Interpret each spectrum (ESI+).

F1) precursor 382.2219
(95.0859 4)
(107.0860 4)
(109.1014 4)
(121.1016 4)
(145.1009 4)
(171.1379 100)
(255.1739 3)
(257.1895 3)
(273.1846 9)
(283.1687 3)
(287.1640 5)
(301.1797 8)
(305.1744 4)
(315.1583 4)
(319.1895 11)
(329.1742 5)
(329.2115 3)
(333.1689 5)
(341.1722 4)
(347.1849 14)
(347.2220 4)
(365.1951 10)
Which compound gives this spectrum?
Likely formula C20H28O6 ([M+NH4]+, ion C20H32NO6+). Eluted at 9.0 min.
Annotated peaks: 109.1014 C8H13+ | 171.1379 C10H19O2+ | 273.1846 C18H25O2+ (loss of C2H7NO4) | 287.1640 C18H23O3+ (loss of C2H9NO3) | 301.1797 C19H25O3+ (loss of CH7NO3) | 305.1744 C18H25O4+ (loss of C2H7NO2) | 329.1742 C20H25O4+ (loss of 2 H2O + NH3) | 333.1689 C19H25O5+ (loss of CH7NO) | 347.1849 C20H27O5+ (loss of H2O + NH3) | 365.1951 C20H29O6+ (loss of NH3)

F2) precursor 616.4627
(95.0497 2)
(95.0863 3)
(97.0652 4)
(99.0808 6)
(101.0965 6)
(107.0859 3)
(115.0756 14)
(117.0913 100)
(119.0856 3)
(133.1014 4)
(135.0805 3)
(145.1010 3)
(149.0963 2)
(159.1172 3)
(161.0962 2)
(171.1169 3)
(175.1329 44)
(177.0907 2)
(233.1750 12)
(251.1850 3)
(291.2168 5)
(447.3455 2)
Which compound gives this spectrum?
[M+NH4]+ of C30H62O11: PPG (10), CC(O)COC(C)COC(C)COC(C)COC(C)COC(C)COC(C)COC(C)COC(C)COC(C)CO, or an isomer much like it. Class: Organooxygen compounds. Eluted at 9.0 min.
Ranked candidates for C30H62O11 [M+NH4]+: PPG (10), CC(O)COC(C)COC(C)COC(C)COC(C)COC(C)COC(C)COC(C)COC(C)COC(C)CO 46% | CC(O)COC(C)COC(C)COC(C)COC(C)COCC(C)OCC(C)OCC(C)OCC(C)OCC(C)O 10% | none of these 44%
Annotated peaks: 97.0652 C6H9O+ | 99.0808 C6H11O+ | 101.0965 C6H13O+ | 115.0756 C6H11O2+ | 117.0913 C6H13O2+ | 175.1329 C9H19O3+ | 233.1750 C12H25O4+ | 291.2168 C15H31O5+

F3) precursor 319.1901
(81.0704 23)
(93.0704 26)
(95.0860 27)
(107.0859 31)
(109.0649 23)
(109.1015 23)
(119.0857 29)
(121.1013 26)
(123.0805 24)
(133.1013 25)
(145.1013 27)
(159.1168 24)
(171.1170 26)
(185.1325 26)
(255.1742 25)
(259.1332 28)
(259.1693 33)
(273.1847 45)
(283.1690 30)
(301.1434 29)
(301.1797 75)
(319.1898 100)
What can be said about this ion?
The ion is C19H27O4+. Eluted at 9.0 min.
Annotated peaks: 81.0704 C6H9+ | 93.0704 C7H9+ | 95.0860 C7H11+ | 107.0859 C8H11+ | 109.0649 C7H9O+ | 109.1015 C8H13+ | 119.0857 C9H11+ | 159.1168 C12H15+ (loss of C7H12O4) | 171.1170 C13H15+ (loss of C6H12O4) | 185.1325 C14H17+ (loss of C5H10O4) | 255.1742 C18H23O+ (loss of CH2O2 + H2O) | 259.1332 C16H19O3+ (loss of C3H8O) | 259.1693 C17H23O2+ (loss of C2H4O2) | 273.1847 C18H25O2+ (loss of CH2O2) | 283.1690 C19H23O2+ (loss of 2 H2O) | 301.1797 C19H25O3+ (loss of H2O) | 319.1898 C19H27O4+ (precursor)

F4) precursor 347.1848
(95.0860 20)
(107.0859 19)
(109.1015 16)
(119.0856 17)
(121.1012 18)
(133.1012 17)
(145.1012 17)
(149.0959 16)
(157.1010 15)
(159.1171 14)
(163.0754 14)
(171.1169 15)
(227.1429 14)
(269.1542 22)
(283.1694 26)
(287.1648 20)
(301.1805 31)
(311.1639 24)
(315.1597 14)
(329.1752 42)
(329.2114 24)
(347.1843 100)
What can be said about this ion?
The ion is C20H27O5+. Eluted at 9.0 min.
Annotated peaks: 95.0860 C7H11+ | 107.0859 C8H11+ | 109.1015 C8H13+ | 119.0856 C9H11+ | 149.0959 C10H13O+ (loss of C10H14O4) | 157.1010 C12H13+ (loss of C8H14O5) | 159.1171 C12H15+ (loss of C8H12O5) | 163.0754 C10H11O2+ (loss of C10H16O3) | 171.1169 C13H15+ (loss of C7H12O5) | 227.1429 C16H19O+ (loss of C4H8O4) | 269.1542 C18H21O2+ (loss of C2H6O3) | 283.1694 C19H23O2+ (loss of CH2O2 + H2O) | 287.1648 C18H23O3+ (loss of C2H4O2) | 301.1805 C19H25O3+ (loss of CH2O2) | 311.1639 C20H23O3+ (loss of 2 H2O) | 315.1597 C19H23O4+ (loss of CH4O) | 329.1752 C20H25O4+ (loss of H2O) | 347.1843 C20H27O5+ (precursor)

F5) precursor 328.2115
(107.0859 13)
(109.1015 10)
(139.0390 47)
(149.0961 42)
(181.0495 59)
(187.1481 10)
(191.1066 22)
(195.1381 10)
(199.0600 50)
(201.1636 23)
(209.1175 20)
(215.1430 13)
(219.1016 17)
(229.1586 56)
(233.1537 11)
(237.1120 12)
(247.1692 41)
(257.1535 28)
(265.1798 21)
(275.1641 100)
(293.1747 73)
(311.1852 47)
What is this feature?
Likely formula C17H26O5 ([M+NH4]+, ion C17H30NO5+). Eluted at 9.0 min.
Annotated peaks: 107.0859 C8H11+ | 109.1015 C8H13+ | 139.0390 C7H7O3+ (loss of C10H23NO2) | 149.0961 C10H13O+ (loss of C7H17NO4) | 187.1481 C14H19+ (loss of C3H11NO5) | 195.1381 C12H19O2+ (loss of C5H11NO3) | 199.0600 C9H11O5+ (loss of C8H19N) | 201.1636 C15H21+ (loss of C2H9NO5) | 209.1175 C12H17O3+ (loss of C5H13NO2) | 215.1430 C15H19O+ (loss of C2H11NO4) | 229.1586 C16H21O+ (loss of CH9NO4) | 233.1537 C15H21O2+ (loss of C2H9NO3) | 247.1692 C16H23O2+ (loss of CH7NO3) | 257.1535 C17H21O2+ (loss of H9NO3) | 265.1798 C16H25O3+ (loss of CH5NO2) | 275.1641 C17H23O3+ (loss of 2 H2O + NH3) | 293.1747 C17H25O4+ (loss of H2O + NH3) | 311.1852 C17H27O5+ (loss of NH3)

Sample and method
Source given for the study: environmental samples
MS platform: Q Exactive
Preparation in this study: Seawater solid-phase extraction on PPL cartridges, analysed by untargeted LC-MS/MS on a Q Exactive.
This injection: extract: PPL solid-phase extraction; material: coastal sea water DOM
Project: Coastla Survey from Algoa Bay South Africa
